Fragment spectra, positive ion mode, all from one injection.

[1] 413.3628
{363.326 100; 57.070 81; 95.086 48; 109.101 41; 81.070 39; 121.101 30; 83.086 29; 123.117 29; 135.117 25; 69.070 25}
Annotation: Ion C25H49O4+, likely [M+H]+ of C25H48O4; structure open. Class: Fatty Acyls. Estimated probability 0.94. Elutes at 348 s.
Assigned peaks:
- 57.070 = C4H9+
- 69.070 = C5H9+
- 81.070 = C6H9+
- 83.086 = C6H11+
- 95.086 = C7H11+
- 109.101 = C8H13+
- 363.326 = C24H43O2+ (CH6O2 lost)

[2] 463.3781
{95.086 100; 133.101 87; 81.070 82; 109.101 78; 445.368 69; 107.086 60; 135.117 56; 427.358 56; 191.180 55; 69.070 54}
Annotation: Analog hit: Panaxadiol | CC1(C)CCCC(C)(C2CCC3(C)C2C(O)CC2C4(C)CCC(O)C(C)(C)C4CCC23C)O1 | [M+H]+ | delta +1.9793 | +O -CH2. Formula C29H50O4, [M+H]+. The scaffold is a hypothesis. Elutes at 348 s.
Assigned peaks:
- 69.070 = C5H9+
- 81.070 = C6H9+
- 95.086 = C7H11+
- 107.086 = C8H11+
- 109.101 = C8H13+
- 191.180 = C14H23+
- 427.358 = C29H47O2+ (2 H2O lost)
- 445.368 = C29H49O3+ (H2O lost)

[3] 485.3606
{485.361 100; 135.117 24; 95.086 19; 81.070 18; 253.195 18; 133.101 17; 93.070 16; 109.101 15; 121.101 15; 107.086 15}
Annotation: Ion formula C31H49O4+; adduct and structure open. Class: Prenol lipids. Estimated probability 1.00. Elutes at 349 s.
Assigned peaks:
- 81.070 = C6H9+
- 93.070 = C7H9+
- 95.086 = C7H11+
- 107.086 = C8H11+
- 109.101 = C8H13+
- 253.195 = C19H25+
- 485.361 = C31H49O4+ precursor

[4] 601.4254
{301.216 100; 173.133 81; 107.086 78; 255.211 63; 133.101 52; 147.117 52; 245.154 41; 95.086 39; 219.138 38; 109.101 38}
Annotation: Ion formula C40H57O4+; adduct and structure open. Estimated probability 0.96. Elutes at 349 s.
Assigned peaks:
- 95.086 = C7H11+
- 107.086 = C8H11+
- 109.101 = C8H13+
- 219.138 = C14H19O2+
- 245.154 = C16H21O2+
- 255.211 = C19H27+
- 301.216 = C20H29O2+

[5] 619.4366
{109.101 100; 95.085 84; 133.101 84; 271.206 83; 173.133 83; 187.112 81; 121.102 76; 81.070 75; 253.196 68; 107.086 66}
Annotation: Ion formula C40H59O5+; adduct and structure open. Estimated probability 0.94. Elutes at 349 s.
Assigned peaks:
- 81.070 = C6H9+
- 95.085 = C7H11+
- 107.086 = C8H11+
- 109.101 = C8H13+
- 187.112 = C13H15O+
- 253.196 = C19H25+
- 271.206 = C19H27O+

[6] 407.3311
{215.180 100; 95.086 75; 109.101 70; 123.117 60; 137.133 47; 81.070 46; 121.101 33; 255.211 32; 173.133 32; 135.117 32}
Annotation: Ion formula C29H43O+; adduct and structure open. Estimated probability 0.94. Elutes at 351 s.
Assigned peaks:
- 81.070 = C6H9+
- 95.086 = C7H11+
- 109.101 = C8H13+
- 137.133 = C10H17+
- 215.180 = C16H23+ (C13H20O lost)
- 255.211 = C19H27+ (C10H16O lost)

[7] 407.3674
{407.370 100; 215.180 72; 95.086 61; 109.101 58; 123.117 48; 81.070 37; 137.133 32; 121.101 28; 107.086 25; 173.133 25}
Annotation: Ion formula C30H47+; adduct and structure open. Estimated probability 0.97. Elutes at 351 s.
Assigned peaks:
- 81.070 = C6H9+
- 95.086 = C7H11+
- 107.086 = C8H11+
- 109.101 = C8H13+
- 137.133 = C10H17+
- 215.180 = C16H23+ (C14H24 lost)
- 407.370 = C30H47+ precursor

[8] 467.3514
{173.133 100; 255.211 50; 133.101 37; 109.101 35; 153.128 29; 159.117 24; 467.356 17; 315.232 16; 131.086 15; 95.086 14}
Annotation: Ion formula C31H47O3+; adduct and structure open. Class: Prenol lipids. Estimated probability 0.99. Elutes at 352 s.
Assigned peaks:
- 95.086 = C7H11+
- 109.101 = C8H13+
- 153.128 = C10H17O+
- 255.211 = C19H27+
- 315.232 = C21H31O2+ (C10H16O lost)
- 467.356 = C31H47O3+ precursor

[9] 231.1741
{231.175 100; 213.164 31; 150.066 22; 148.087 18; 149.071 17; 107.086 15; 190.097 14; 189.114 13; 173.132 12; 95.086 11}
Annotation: Ion formula C16H23O+; adduct and structure open. Estimated probability 0.99. Elutes at 352 s.
Assigned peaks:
- 95.086 = C7H11+ (C9H12O lost)
- 107.086 = C8H11+ (C8H12O lost)
- 213.164 = C16H21+ (H2O lost)
- 231.175 = C16H23O+ precursor

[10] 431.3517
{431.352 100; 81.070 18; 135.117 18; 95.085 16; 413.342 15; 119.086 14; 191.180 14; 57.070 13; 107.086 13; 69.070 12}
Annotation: Ion formula C28H47O3+; adduct and structure open. Estimated probability 1.00. Elutes at 360 s.
Assigned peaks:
- 57.070 = C4H9+
- 69.070 = C5H9+
- 81.070 = C6H9+
- 95.085 = C7H11+
- 107.086 = C8H11+
- 119.086 = C9H11+
- 191.180 = C14H23+
- 413.342 = C28H45O2+ (H2O lost)
- 431.352 = C28H47O3+ precursor

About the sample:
Source given for the study: environmental samples
MS platform: Q Exactive
Preparation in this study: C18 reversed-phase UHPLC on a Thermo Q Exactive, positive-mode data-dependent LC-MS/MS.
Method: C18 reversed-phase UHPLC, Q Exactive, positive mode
Project: EMP 500 Metabolomics
Tags: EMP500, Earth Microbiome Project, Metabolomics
